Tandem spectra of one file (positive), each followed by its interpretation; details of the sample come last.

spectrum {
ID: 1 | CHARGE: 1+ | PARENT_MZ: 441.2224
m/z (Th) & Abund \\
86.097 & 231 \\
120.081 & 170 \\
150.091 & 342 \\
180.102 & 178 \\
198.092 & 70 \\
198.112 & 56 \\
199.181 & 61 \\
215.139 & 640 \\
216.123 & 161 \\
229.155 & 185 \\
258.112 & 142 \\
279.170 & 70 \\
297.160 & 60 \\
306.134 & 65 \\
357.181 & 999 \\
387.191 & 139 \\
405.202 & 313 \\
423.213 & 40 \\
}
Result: Likely formula C21H32N2O8 ([M+H]+, ion C21H33N2O8+). Estimated probability 0.97. Elutes at 2.4 min.
Assigned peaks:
- 86.097 C5H12N+
- 120.081 C8H10N+
- 150.091 C9H12NO+
- 180.102 C10H14NO2+
- 198.092 C13H12NO+
- 198.112 C10H16NO3+
- 199.181 C11H23N2O+
- 215.139 C10H19N2O3+
- 216.123 C10H18NO4+
- 229.155 C11H21N2O3+
- 279.170 C15H23N2O3+
- 297.160 C18H21N2O2+
- 306.134 C16H20NO5+
- 357.181 C20H25N2O4+ (CH8O4 lost)
- 387.191 C21H27N2O5+ (3 H2O lost)
- 405.202 C21H29N2O6+ (2 H2O lost)
Structure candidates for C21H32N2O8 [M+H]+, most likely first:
- COC(=O)C(Cc1ccccc1)NC(=O)C(NCC(=O)C(O)C(O)C(O)CO)C(C)C (in silico): 0.12
- something else: 0.88

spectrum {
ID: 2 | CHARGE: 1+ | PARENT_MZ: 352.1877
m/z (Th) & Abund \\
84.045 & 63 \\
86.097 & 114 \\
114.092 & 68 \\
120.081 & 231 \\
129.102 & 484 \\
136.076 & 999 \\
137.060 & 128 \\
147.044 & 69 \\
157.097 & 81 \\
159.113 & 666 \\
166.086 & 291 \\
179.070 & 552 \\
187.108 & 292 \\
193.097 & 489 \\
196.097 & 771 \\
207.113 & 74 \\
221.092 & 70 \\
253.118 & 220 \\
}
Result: Likely formula C17H25N3O5 ([M+H]+, ion C17H26N3O5+). Estimated probability 1.00. Elutes at 2.0 min.
Assigned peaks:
- 84.045 C4H6NO+
- 86.097 C5H12N+
- 114.092 C6H12NO+
- 120.081 C8H10N+
- 129.102 C6H13N2O+
- 136.076 C8H10NO+
- 137.060 C8H9O2+
- 147.044 C9H7O2+
- 157.097 C7H13N2O2+
- 159.113 C7H15N2O2+
- 166.086 C9H12NO2+
- 179.070 C10H11O3+
- 187.108 C8H15N2O3+
- 193.097 C10H13N2O2+
- 196.097 C10H14NO3+
- 207.113 C11H15N2O2+
- 221.092 C11H13N2O3+
- 253.118 C12H17N2O4+ (C5H9NO lost)

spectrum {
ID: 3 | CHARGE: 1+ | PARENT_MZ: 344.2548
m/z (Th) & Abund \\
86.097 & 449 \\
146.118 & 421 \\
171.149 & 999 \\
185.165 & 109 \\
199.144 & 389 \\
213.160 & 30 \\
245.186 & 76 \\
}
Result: Likely formula C17H33N3O4 ([M+H]+, ion C17H34N3O4+). Estimated probability 0.99. Elutes at 2.7 min.
Assigned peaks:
- 86.097 C5H12N+
- 146.118 C7H16NO2+
- 171.149 C9H19N2O+
- 185.165 C10H21N2O+
- 199.144 C10H19N2O2+
- 245.186 C12H25N2O3+ (C5H9NO lost)

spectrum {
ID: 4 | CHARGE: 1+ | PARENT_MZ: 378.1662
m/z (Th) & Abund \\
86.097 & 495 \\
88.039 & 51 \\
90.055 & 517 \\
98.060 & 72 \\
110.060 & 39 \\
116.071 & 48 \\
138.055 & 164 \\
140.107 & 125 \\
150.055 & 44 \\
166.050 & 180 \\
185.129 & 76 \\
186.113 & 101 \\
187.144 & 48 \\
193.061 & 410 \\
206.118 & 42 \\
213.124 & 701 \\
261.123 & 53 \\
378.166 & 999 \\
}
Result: Best ion formula, uncertain: C18H24N3O6+. Estimated probability 0.69. Elutes at 2.4 min.
Assigned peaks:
- 86.097 C5H12N+
- 88.039 C3H6NO2+
- 90.055 C3H8NO2+
- 98.060 C5H8NO+
- 110.060 C6H8NO+
- 116.071 C5H10NO2+
- 138.055 C7H8NO2+
- 140.107 C8H14NO+
- 150.055 C8H8NO2+
- 166.050 C8H8NO3+
- 185.129 C9H17N2O2+
- 186.113 C9H16NO3+
- 187.144 C9H19N2O2+
- 193.061 C9H9N2O3+
- 206.118 C12H16NO2+
- 213.124 C10H17N2O3+
- 261.123 C14H17N2O3+
- 378.166 precursor

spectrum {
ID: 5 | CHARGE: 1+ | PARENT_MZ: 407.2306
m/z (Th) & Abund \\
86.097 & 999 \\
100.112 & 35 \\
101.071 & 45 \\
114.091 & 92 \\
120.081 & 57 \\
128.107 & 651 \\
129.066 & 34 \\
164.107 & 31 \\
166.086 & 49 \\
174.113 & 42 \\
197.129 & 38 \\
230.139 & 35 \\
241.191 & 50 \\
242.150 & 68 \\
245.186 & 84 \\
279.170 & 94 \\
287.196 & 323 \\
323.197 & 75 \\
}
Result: Likely formula C20H30N4O5 ([M+H]+, ion C20H31N4O5+). Likely class: Polypeptides. Estimated probability 0.97. Elutes at 2.6 min.
Assigned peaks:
- 86.097 C5H12N+
- 101.071 C4H9N2O+
- 114.091 C6H12NO+
- 120.081 C8H10N+
- 128.107 C7H14NO+
- 166.086 C9H12NO2+
- 174.113 C8H16NO3+
- 241.191 C13H25N2O2+
- 242.150 C11H20N3O3+
- 245.186 C12H25N2O3+
- 279.170 C15H23N2O3+
- 287.196 C14H27N2O4+
- 323.197 C17H27N2O4+ (C3H4N2O lost)
Structure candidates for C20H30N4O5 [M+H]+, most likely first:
- CC(C)CC(NC(=O)C(C)NC(=O)CN)C(=O)NC(Cc1ccccc1)C(=O)O (in silico): 0.20
- something else: 0.80

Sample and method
Organism or sample type: Zea mays
MS platform: Q-Exactive
Preparation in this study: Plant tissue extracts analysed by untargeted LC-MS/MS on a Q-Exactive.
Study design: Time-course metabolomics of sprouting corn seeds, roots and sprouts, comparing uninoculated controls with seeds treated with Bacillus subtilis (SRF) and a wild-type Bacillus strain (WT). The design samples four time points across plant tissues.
Sample: material: seed; treatment: uninoculated control; time: time point T1
Title: Corn Time Laps II
Accession: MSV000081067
